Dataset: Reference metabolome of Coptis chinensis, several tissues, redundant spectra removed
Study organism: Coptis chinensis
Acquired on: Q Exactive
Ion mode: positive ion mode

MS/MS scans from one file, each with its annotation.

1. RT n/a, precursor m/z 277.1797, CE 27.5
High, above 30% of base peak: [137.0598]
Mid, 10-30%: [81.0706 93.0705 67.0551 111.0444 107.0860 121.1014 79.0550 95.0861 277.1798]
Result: Ion formula C17H25O3+; adduct and structure open. (p = 1.00)

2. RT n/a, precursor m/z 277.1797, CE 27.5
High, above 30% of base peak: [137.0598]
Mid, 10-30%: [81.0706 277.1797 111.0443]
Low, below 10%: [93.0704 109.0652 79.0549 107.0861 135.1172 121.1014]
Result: Ion formula C17H25O3+; adduct and structure open. (p = 1.00)

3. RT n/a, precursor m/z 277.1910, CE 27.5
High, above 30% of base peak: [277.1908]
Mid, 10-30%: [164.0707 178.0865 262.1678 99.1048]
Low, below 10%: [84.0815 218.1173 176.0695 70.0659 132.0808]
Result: Ion formula C16H25N2O2+; adduct and structure open. (p = 0.98)

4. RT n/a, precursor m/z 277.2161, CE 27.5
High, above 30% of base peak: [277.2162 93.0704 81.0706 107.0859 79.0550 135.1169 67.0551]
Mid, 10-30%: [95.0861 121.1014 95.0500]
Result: Ion formula C18H29O2+; adduct and structure open. (p = 1.00)

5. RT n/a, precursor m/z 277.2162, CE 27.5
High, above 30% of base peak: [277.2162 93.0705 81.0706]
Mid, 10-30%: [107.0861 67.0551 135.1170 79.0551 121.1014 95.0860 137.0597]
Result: Ion formula C18H29O2+; adduct and structure open. (p = 1.00)

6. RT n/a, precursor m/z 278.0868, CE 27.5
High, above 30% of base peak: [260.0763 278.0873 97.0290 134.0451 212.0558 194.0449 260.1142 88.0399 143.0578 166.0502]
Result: Ion formula C10H16NO8+; adduct and structure open. Class: Carboxylic acids and derivatives. (p = 0.98)

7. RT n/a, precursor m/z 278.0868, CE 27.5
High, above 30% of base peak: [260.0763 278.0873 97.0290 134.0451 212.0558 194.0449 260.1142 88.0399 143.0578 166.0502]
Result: Ion formula C10H16NO8+; adduct and structure open. Class: Carboxylic acids and derivatives. (p = 0.98)

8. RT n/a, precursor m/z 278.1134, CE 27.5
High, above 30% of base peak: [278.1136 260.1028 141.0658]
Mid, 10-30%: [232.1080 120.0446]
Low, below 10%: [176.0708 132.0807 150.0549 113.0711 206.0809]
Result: Likely formula C13H15N3O4 ([M+H]+, ion C13H16N3O4+). (p = 0.82)

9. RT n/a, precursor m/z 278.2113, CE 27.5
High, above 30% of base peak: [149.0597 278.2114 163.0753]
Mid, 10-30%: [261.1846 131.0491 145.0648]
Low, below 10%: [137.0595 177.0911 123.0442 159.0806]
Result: Ion formula C17H28NO2+; adduct and structure open. (p = 0.99)

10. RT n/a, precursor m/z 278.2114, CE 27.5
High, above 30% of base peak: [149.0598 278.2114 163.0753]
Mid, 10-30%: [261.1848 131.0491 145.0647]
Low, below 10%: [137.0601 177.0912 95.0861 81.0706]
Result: Ion formula C17H28NO2+; adduct and structure open. (p = 0.99)

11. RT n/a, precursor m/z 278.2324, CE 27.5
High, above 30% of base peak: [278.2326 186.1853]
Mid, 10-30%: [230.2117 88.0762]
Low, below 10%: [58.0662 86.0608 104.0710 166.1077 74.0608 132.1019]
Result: Likely formula C14H31NO4 ([M+H]+, ion C14H32NO4+). Class: Organonitrogen compounds. (p = 0.92).
Possible structures for C14H31NO4 [M+H]+ (probability): CCCCCCCC[N+]([O-])(CCO)CCOCCO (in silico) (0.18); 3-[2,3-dihydroxypropyl(octyl)amino]propane-1,2-diol, CCCCCCCCN(CC(O)CO)CC(O)CO (0.04); something else (0.78)

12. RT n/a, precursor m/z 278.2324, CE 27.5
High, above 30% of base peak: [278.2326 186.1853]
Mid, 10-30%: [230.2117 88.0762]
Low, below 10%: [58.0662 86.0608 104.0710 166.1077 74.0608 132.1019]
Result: Likely formula C14H31NO4 ([M+H]+, ion C14H32NO4+). Class: Organonitrogen compounds. (p = 0.92).
Possible structures for C14H31NO4 [M+H]+ (probability): CCCCCCCC[N+]([O-])(CCO)CCOCCO (in silico) (0.18); 3-[2,3-dihydroxypropyl(octyl)amino]propane-1,2-diol, CCCCCCCCN(CC(O)CO)CC(O)CO (0.04); something else (0.78)

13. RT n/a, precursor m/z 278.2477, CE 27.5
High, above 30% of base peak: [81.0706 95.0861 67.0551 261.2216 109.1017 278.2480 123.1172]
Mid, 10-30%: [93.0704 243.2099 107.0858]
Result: Ion formula C18H32NO+; adduct and structure open. Class: Fatty Acyls. (p = 0.98)

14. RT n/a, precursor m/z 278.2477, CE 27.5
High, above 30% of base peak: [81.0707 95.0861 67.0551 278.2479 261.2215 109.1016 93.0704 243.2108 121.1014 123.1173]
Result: Ion formula C18H32NO+; adduct and structure open. Class: Fatty Acyls. (p = 0.98)

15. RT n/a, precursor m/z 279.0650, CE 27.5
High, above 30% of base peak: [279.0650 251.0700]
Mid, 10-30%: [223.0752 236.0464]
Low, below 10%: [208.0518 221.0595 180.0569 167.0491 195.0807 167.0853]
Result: Ion formula C17H11O4+; adduct and structure open. (p = 0.99)

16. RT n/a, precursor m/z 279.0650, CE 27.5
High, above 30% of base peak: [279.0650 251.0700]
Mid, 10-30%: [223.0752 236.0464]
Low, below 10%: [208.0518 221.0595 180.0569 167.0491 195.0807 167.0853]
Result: Ion formula C17H11O4+; adduct and structure open. (p = 0.99)

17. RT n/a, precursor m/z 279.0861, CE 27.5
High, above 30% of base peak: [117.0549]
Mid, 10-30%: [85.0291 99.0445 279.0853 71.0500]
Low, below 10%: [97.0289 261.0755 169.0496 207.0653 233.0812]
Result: Ion formula C14H15O6+; adduct and structure open. (p = 0.97)

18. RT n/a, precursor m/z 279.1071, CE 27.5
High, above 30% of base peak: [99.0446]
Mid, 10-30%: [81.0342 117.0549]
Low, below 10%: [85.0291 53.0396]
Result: Level 3: related to the [M+H-H2O]+ ion of Trehalose, OCC1OC(OC2OC(CO)C(O)C(O)C2O)C(O)C(O)C1O, with -CH2O2 (-46.0055 Da). Ion formula C11H19O8+. Treat the relationship as a lead only.

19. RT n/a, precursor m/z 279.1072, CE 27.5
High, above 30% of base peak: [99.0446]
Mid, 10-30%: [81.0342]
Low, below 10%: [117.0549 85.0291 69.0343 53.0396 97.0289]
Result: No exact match. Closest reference: Trehalose, OCC1OC(OC2OC(CO)C(O)C(O)C2O)C(O)C(O)C1O ([M+H-H2O]+ 325.1129), shifted by -46.0055 (-CH2O2). Ion formula C11H19O8+. Treat the relationship as a lead only.

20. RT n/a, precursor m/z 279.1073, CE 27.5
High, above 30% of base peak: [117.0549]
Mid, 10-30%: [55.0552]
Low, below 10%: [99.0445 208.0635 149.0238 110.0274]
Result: Likely formula C11H18O8 ([M+H]+, ion C11H19O8+). (p = 0.91).
Possible structures for C11H18O8 [M+H]+ (probability): CC(=O)CCC(=O)OC1OC(CO)C(O)C(O)C1O (in silico) (0.09); Tuliposide A, C=C(CCO)C(=O)OC1OC(CO)C(O)C(O)C1O (0.07); something else (0.84)

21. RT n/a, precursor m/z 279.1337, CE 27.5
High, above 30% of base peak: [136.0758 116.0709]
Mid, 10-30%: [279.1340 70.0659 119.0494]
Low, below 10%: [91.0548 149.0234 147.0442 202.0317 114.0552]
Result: Neutral formula C14H18N2O4 ([M+H]+); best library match tyrosyl-proline, SMILES NC(Cc1ccc(O)cc1)C(=O)N1CCCC1C(=O)O.

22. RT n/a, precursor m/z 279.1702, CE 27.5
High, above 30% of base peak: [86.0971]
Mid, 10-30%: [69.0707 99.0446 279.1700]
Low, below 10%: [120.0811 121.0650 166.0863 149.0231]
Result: Likely formula C15H22N2O3 ([M+H]+, ion C15H23N2O3+). Class: Carboxylic acids and derivatives. (p = 0.97).
Possible structures for C15H22N2O3 [M+H]+ (probability): H-Ile-Phe, CCC(C)C(N)C(=O)NC(Cc1ccccc1)C(=O)O (0.17); H-Leu-Phe-OH, CC(C)CC(N)C(=O)NC(Cc1ccccc1)C(=O)O (0.06); something else (0.77)

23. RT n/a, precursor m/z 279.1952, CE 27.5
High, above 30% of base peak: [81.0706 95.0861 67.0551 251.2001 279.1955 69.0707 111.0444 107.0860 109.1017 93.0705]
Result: Ion formula C17H27O3+; adduct and structure open. (p = 0.99)

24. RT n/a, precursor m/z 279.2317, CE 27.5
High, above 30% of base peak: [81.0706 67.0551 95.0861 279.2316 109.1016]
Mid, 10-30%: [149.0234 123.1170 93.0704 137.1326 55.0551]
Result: Ion formula C18H31O2+; adduct and structure open. (p = 1.00)

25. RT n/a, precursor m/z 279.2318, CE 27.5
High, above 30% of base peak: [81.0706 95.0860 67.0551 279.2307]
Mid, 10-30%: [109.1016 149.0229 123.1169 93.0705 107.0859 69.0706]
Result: Ion formula C18H31O2+; adduct and structure open. Class: Fatty Acyls. (p = 1.00)

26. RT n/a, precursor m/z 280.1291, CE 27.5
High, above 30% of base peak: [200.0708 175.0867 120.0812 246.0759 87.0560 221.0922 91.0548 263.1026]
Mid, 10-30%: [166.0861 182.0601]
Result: [M+H]+, C13H17N3O4, NC(=O)CC(N)C(=O)NC(Cc1ccccc1)C(=O)O, asparaginyl-phenylalanine [level 2]. Belongs to Organic acids and derivatives > Carboxylic acids and derivatives.

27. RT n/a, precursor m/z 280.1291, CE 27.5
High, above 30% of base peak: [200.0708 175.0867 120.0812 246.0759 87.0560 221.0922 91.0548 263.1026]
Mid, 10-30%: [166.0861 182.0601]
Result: Level 2: asparaginyl-phenylalanine | C13H17N3O4 | [M+H]+ | NC(=O)CC(N)C(=O)NC(Cc1ccccc1)C(=O)O

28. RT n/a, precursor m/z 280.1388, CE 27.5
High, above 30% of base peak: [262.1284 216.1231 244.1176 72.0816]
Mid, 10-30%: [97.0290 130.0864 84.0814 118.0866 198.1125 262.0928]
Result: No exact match. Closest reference: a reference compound, CC(C)(C)C(N)C(=O)OCC(=O)C(O)C(O)C(O)CO ([M+H]+ 294.1547), shifted by -14.0157 (-CH2). So [M+H]+ of C11H21NO7. Treat the relationship as a lead only.

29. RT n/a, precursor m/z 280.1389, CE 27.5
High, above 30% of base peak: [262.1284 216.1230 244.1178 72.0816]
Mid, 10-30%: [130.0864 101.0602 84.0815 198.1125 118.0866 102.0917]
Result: Level 3: related to the [M+H]+ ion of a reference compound, CC(C)(C)C(N)C(=O)OCC(=O)C(O)C(O)C(O)CO, with -CH2 (-14.0157 Da). That gives C11H21NO7 ([M+H]+). Most simply one CH2 fewer (demethylated form or lower homolog), position undetermined. Treat the relationship as a lead only.

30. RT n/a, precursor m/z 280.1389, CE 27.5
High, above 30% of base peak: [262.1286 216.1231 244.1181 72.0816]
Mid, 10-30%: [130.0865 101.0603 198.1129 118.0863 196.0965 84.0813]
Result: Likely formula C11H21NO7 ([M+H]+, ion C11H22NO7+). Class: Carboxylic acids and derivatives. (p = 0.96).
Possible structures for C11H21NO7 [M+H]+ (probability): N-(1-Deoxy-1-fructosyl)valine, CC(C)C(NCC1(O)OC(CO)C(O)C1O)C(=O)O (0.15); CC(C)C(NCC(=O)C(O)C(O)C(O)CO)C(=O)O (0.08); N-(1-deoxy-fructopyranos-1-yl)-valine betaine, CC(C)C(NCC1(O)OCC(O)C(O)C1O)C(=O)O (0.07); something else (0.70)

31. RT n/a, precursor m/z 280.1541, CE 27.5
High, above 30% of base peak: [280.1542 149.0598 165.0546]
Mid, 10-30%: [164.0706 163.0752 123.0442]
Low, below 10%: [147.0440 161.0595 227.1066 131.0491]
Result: Ion formula C15H22NO4+; adduct and structure open. (p = 0.99)

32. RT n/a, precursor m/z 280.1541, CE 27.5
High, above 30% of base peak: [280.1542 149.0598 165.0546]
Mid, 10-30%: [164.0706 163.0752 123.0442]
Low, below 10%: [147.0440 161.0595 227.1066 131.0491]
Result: Ion formula C15H22NO4+; adduct and structure open. (p = 0.99)

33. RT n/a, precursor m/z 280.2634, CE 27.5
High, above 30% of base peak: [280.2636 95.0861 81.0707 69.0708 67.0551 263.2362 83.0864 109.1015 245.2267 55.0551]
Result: Ion formula C18H34NO+; adduct and structure open. Class: Fatty Acyls. (p = 1.00)

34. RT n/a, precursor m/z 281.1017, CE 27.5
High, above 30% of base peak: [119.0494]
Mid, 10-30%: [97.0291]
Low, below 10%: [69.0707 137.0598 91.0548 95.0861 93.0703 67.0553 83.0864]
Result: Ion formula C14H17O6+; adduct and structure open. (p = 0.96)

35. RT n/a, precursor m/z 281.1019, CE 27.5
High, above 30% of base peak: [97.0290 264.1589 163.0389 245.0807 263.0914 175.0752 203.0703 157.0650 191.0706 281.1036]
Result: Ion formula C14H17O6+; adduct and structure open. (p = 1.00)

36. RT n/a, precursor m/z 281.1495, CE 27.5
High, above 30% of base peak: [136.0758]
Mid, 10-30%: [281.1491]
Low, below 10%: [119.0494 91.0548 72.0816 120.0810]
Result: [M+H]+, C14H20N2O4, CC(C)C(NC(=O)C(N)Cc1ccc(O)cc1)C(=O)O, Tyrosyl-Valine [level 2]. Compound class: Carboxylic acids and derivatives.

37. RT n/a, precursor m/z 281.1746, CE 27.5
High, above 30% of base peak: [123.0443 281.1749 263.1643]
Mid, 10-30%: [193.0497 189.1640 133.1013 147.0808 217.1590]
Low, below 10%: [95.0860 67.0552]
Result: Ion formula C16H25O4+; adduct and structure open. (p = 1.00).
Possible structures for C16H24O4 [M+H]+ (probability): CC1CCCC=CC2CC(O)CC2C(O)C=CC(=O)O1 (0.11); something else (0.89)

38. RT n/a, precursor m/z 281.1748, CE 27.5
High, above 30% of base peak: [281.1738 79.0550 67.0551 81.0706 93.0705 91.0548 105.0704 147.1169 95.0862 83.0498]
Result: Ion formula C16H25O4+; adduct and structure open. (p = 1.00)
